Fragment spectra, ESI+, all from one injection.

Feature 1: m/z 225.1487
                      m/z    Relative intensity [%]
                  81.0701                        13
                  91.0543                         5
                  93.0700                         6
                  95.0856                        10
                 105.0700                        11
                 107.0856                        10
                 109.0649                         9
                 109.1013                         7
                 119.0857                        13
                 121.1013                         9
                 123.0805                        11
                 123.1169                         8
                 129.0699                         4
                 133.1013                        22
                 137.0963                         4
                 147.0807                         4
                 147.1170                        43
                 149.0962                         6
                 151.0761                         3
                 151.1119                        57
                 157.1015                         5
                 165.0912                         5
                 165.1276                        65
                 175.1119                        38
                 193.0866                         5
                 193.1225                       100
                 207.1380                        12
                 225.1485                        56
The ion is C13H21O3+. Eluted at 8.8 min.
Peaks: 81.0701: C6H9+ | 91.0543: C7H7+ | 93.0700: C7H9+ | 95.0856: C7H11+ | 105.0700: C8H9+ | 107.0856: C8H11+ | 109.0649: C7H9O+ | 109.1013: C8H13+ | 119.0857: C9H11+ | 121.1013: C9H13+ | 123.0805: C8H11O+ | 123.1169: C9H15+ | 133.1013: C10H13+ (loss of C3H8O3) | 137.0963: C9H13O+ (loss of C4H8O2) | 147.0807: C10H11O+ (loss of C3H10O2) | 147.1170: C11H15+ (loss of C2H6O3) | 149.0962: C10H13O+ (loss of C3H8O2) | 151.1119: C10H15O+ (loss of C3H6O2) | 157.1015: C12H13+ (loss of CH8O3) | 165.0912: C10H13O2+ (loss of C3H8O) | 165.1276: C11H17O+ (loss of C2H4O2) | 175.1119: C12H15O+ (loss of CH6O2) | 193.1225: C12H17O2+ (loss of CH4O) | 207.1380: C13H19O2+ (loss of H2O) | 225.1485: C13H21O3+ precursor

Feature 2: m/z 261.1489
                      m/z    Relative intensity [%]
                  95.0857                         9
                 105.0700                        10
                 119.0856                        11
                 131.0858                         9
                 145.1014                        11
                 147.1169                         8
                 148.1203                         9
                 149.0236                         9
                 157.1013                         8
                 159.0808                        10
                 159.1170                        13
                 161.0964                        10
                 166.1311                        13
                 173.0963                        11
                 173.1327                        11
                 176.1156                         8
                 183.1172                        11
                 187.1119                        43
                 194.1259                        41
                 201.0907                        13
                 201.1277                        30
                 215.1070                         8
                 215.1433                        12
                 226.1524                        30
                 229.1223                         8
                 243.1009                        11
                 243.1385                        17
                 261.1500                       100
The ion is C16H21O3+. Eluted at 8.8 min.
Peaks: 95.0857: C7H11+ | 105.0700: C8H9+ | 119.0856: C9H11+ | 131.0858: C10H11+ | 145.1014: C11H13+ | 147.1169: C11H15+ | 149.0236: C8H5O3+ | 157.1013: C12H13+ | 159.0808: C11H11O+ | 159.1170: C12H15+ | 161.0964: C11H13O+ | 173.0963: C12H13O+ (loss of C4H8O2) | 173.1327: C13H17+ (loss of C3H4O3) | 183.1172: C14H15+ (loss of C2H6O3) | 187.1119: C13H15O+ (loss of C3H6O2) | 201.0907: C13H13O2+ (loss of C3H8O) | 201.1277: C14H17O+ (loss of C2H4O2) | 215.1070: C14H15O2+ (loss of C2H6O) | 215.1433: C15H19O+ (loss of CH2O2) | 229.1223: C15H17O2+ (loss of CH4O) | 243.1385: C16H19O2+ (loss of H2O) | 261.1500: C16H21O3+ precursor

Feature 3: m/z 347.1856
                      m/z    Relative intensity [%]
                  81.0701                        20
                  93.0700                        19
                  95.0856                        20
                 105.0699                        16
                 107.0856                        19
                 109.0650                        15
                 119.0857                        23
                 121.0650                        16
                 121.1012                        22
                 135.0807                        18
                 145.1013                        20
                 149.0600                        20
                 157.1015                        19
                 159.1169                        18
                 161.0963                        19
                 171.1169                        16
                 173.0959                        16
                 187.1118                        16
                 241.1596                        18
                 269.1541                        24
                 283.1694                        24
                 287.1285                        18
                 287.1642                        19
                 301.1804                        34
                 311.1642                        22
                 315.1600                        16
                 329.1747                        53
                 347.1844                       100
The ion is C20H27O5+. Eluted at 8.8 min.
Peaks: 81.0701: C6H9+ | 93.0700: C7H9+ | 95.0856: C7H11+ | 105.0699: C8H9+ | 107.0856: C8H11+ | 109.0650: C7H9O+ | 119.0857: C9H11+ | 121.0650: C8H9O+ | 121.1012: C9H13+ | 135.0807: C9H11O+ | 145.1013: C11H13+ | 149.0600: C9H9O2+ | 157.1015: C12H13+ | 159.1169: C12H15+ | 161.0963: C11H13O+ | 171.1169: C13H15+ | 173.0959: C12H13O+ | 187.1118: C13H15O+ | 241.1596: C17H21O+ | 269.1541: C18H21O2+ (loss of C2H6O3) | 283.1694: C19H23O2+ (loss of CH2O2 + H2O) | 287.1285: C17H19O4+ (loss of C3H8O) | 287.1642: C18H23O3+ (loss of C2H4O2) | 301.1804: C19H25O3+ (loss of CH2O2) | 311.1642: C20H23O3+ (loss of 2 H2O) | 315.1600: C19H23O4+ (loss of CH4O) | 329.1747: C20H25O4+ (loss of H2O) | 347.1844: C20H27O5+ precursor

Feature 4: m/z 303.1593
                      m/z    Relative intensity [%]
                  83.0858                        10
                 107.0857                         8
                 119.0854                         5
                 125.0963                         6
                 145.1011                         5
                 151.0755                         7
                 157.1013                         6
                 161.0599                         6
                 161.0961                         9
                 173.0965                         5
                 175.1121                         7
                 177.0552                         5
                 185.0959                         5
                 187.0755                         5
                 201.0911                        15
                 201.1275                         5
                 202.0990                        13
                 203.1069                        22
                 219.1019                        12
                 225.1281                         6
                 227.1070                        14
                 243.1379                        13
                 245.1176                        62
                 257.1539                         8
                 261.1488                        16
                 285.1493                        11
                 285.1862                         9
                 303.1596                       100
The ion is C18H23O4+. Eluted at 8.8 min.
Peaks: 83.0858: C6H11+ | 107.0857: C8H11+ | 119.0854: C9H11+ | 125.0963: C8H13O+ | 145.1011: C11H13+ | 151.0755: C9H11O2+ | 157.1013: C12H13+ | 161.0599: C10H9O2+ | 161.0961: C11H13O+ | 173.0965: C12H13O+ | 175.1121: C12H15O+ | 177.0552: C10H9O3+ | 185.0959: C13H13O+ | 187.0755: C12H11O2+ | 201.0911: C13H13O2+ | 201.1275: C14H17O+ | 202.0990: C13H14O2+• | 203.1069: C13H15O2+ | 219.1019: C13H15O3+ (loss of C5H8O) | 225.1281: C16H17O+ (loss of C2H6O3) | 227.1070: C15H15O2+ (loss of C3H8O2) | 243.1379: C16H19O2+ (loss of C2H4O2) | 245.1176: C15H17O3+ (loss of C3H6O) | 257.1539: C17H21O2+ (loss of CH2O2) | 261.1488: C16H21O3+ (loss of C2H2O) | 285.1493: C18H21O3+ (loss of H2O) | 303.1596: C18H23O4+ precursor

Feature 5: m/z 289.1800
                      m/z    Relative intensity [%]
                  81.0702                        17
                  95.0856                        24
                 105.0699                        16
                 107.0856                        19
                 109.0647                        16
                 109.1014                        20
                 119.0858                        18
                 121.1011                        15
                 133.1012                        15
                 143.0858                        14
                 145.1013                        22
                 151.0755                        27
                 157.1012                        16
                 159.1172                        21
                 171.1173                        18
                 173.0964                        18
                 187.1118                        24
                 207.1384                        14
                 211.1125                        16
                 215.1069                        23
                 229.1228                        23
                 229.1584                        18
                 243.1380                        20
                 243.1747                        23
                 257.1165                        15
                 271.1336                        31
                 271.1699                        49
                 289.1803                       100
The ion is C18H25O3+. Eluted at 8.8 min.
Peaks: 81.0702: C6H9+ | 95.0856: C7H11+ | 105.0699: C8H9+ | 107.0856: C8H11+ | 109.0647: C7H9O+ | 109.1014: C8H13+ | 119.0858: C9H11+ | 121.1011: C9H13+ | 133.1012: C10H13+ | 143.0858: C11H11+ | 145.1013: C11H13+ | 151.0755: C9H11O2+ | 157.1012: C12H13+ | 159.1172: C12H15+ | 171.1173: C13H15+ | 173.0964: C12H13O+ | 187.1118: C13H15O+ | 207.1384: C13H19O2+ (loss of C5H6O) | 211.1125: C15H15O+ (loss of C3H10O2) | 215.1069: C14H15O2+ (loss of C4H10O) | 229.1228: C15H17O2+ (loss of C3H8O) | 229.1584: C16H21O+ (loss of C2H4O2) | 243.1380: C16H19O2+ (loss of C2H6O) | 243.1747: C17H23O+ (loss of CH2O2) | 271.1699: C18H23O2+ (loss of H2O) | 289.1803: C18H25O3+ precursor

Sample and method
Source given for the study: environmental samples
Mass spectrometer: Q Exactive
Study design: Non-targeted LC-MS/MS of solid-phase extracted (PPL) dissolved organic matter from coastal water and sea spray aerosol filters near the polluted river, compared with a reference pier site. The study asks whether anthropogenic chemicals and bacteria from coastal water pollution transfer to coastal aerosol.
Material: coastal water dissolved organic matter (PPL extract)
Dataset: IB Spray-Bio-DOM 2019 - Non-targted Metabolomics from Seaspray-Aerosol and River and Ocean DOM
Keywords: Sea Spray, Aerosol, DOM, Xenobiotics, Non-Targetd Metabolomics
